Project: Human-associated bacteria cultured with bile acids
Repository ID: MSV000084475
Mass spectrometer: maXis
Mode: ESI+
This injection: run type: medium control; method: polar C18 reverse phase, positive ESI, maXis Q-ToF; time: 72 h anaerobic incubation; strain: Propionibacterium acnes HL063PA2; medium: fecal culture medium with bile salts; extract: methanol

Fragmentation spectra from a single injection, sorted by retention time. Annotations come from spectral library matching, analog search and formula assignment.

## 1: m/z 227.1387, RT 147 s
{"ms2": {"86.0601": [100, "C4H8NO+"], "86.0970": [67, "C5H12N+"], "114.0549": [44, "C5H8NO2+"], "114.0919": [35, "C6H12NO+"], "136.1113": [23, "C9H14N+"], "153.1375": [22, "C9H17N2+"], "181.1323": [16, "C10H17N2O+"], "199.1434": [18, "C10H19N2O2+"], "212.0372": 19, "227.1387": [65, "C11H19N2O3+ precursor"]}}
Assignment: Tentative: cyclo(L-Leu-L-4-Hyp) (C11H18N2O3, [M+H]+), CC(C)CC1NC(=O)C2CC(O)CN2C1=O, or a close isomer.

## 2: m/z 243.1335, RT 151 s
{"ms2": {"84.0444": [100, "C4H6NO+"], "85.0474": 4, "86.0964": [64, "C5H12N+"], "113.0703": [5, "C5H9N2O+"], "130.0652": [6, "C9H8N+"], "132.1017": [23, "C6H14NO2+"], "167.0742": 5, "172.1116": 9, "182.0959": 7, "197.1294": [8, "C10H17N2O2+"]}}
Assignment: The ion is C11H19N2O4+. Likely class: Carboxylic acids and derivatives. Confidence 1.00.

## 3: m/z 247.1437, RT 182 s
{"ms2": {"91.0545": [23, "C7H7+"], "100.0796": 12, "120.0802": [100, "C8H10N+"], "121.0640": [10, "C8H9O+"], "121.0821": 11, "147.0355": 10, "168.9656": 12, "174.1269": [20, "C12H16N+"], "201.0759": 10, "203.1152": 10}}
Assignment: The ion is C14H19N2O2+. Likely class: Carboxylic acids and derivatives. Confidence 0.90.

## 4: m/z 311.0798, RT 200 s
{"ms2": {"92.0508": 31, "108.0445": [38, "C6H6NO+"], "154.0612": [9, "C6H8N3O2+"], "155.0689": 7, "156.0117": [36, "C6H6NO2S+"], "156.0767": [100, "C6H10N3O2+"], "157.0780": 14, "245.1037": [22, "C12H13N4O2+"], "295.1084": 7, "311.0805": [20, "C12H15N4O4S+ precursor"]}}
Assignment: Formula C12H14N4O4S, ion [M+H]+. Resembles Sulfadimethoxine (N(c1cc(OC)nc(OC)n1)S(=O)(=O)c1ccc(N)cc1) but not peak for peak; possibly an isomer. Could also be Sulfadoxine (COc1ncnc(NS(=O)(=O)c2ccc(N)cc2)c1OC). Compound class: Benzene and substituted derivatives.

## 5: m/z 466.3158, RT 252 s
{"ms2": {"158.0802": [31, "C7H12NO3+"], "209.1329": [39, "C16H17+"], "213.1647": [32, "C16H21+"], "227.1423": [61, "C16H19O+"], "227.1795": [25, "C17H23+"], "319.2413": [49, "C24H31+"], "337.2520": [82, "C24H33O+"], "338.2564": 28, "412.2845": [100, "C26H38NO3+"], "413.2901": 29}}
Assignment: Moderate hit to glycocholic acid, CC(CCC(=O)NCC(=O)O)C1CCC2C3C(O)CC4CC(O)CCC4(C)C3CC(O)C12C; C26H43NO6 as [M+H]+. The formula is firmer than the structure. Class: Lipids and lipid-like molecules / Steroids and steroid derivatives.

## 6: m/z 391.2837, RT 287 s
{"ms2": {"107.0859": [10, "C8H11+"], "109.1012": [12, "C8H13+"], "119.0850": [17, "C9H11+"], "133.1017": [17, "C10H13+"], "193.1225": [10, "C12H17O2+"], "213.1634": [25, "C16H21+"], "227.1811": 10, "337.2505": [13, "C24H33O+"], "355.2635": [100, "C24H35O2+"], "356.2680": 31}}
Assignment: Level 2: cholic acid | C24H40O5 | [M+H-H2O]+ | C1(O)CC2CC(O)CCC2(C)C2CC(O)C3(C)C(C(C)CCC(=O)O)CCC3C12 The isomer Cygnocholic acid (CC(CCC(=O)O)C1CC(O)C2C3C(O)CC4CC(O)CCC4(C)C3CCC12C) fits about as well.

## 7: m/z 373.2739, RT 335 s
{"ms2": {"109.1004": [21, "C8H13+"], "147.1192": 25, "159.1142": 27, "173.1287": 17, "213.1596": 24, "259.1722": 17, "261.1859": [39, "C17H25O2+"], "297.9921": 20, "355.2617": [100, "C24H35O2+"], "356.2705": [28, "C24H36O2+•"]}}
Assignment: The ion is C24H37O3+. Likely class: Steroids and steroid derivatives. Confidence 1.00.

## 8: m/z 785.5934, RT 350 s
{"ms2": {"195.1389": 3, "221.1533": 3, "243.2100": 4, "247.1711": 3, "321.2589": 3, "339.2699": 11, "340.2742": 2, "357.2784": [100, "C24H37O2+"], "358.2817": 23, "359.2858": 3}}
Assignment: The ion is C48H81O8+. Likely class: Steroids and steroid derivatives. Confidence 1.00.
Structure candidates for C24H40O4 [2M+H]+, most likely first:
  Deoxycholic acid, CC(CCC(=O)O)C1CCC2C3CCC4CC(O)CCC4(C)C3CC(O)C12C (30%)
  ChenoDeoxyCholic acid, CC(CCC(=O)O)C1CCC2C3C(O)CC4CC(O)CCC4(C)C3CCC12C (13%)
  Hyodeoxycholic acid, CC(CCC(=O)O)C1CCC2C3CC(O)C4CC(O)CCC4(C)C3CCC12C (5%)
  CC(CCC(=O)O)C1CCC2C3CCC4CC(O)CCC4(C)C3C(O)CC12C (4%)
  1beta,3alpha-Dihydroxy-5beta-cholan-24-oic Acid, CC(CCC(=O)O)C1CCC2C3CCC4CC(O)CC(O)C4(C)C3CCC12C (3%)
  something else (45%)
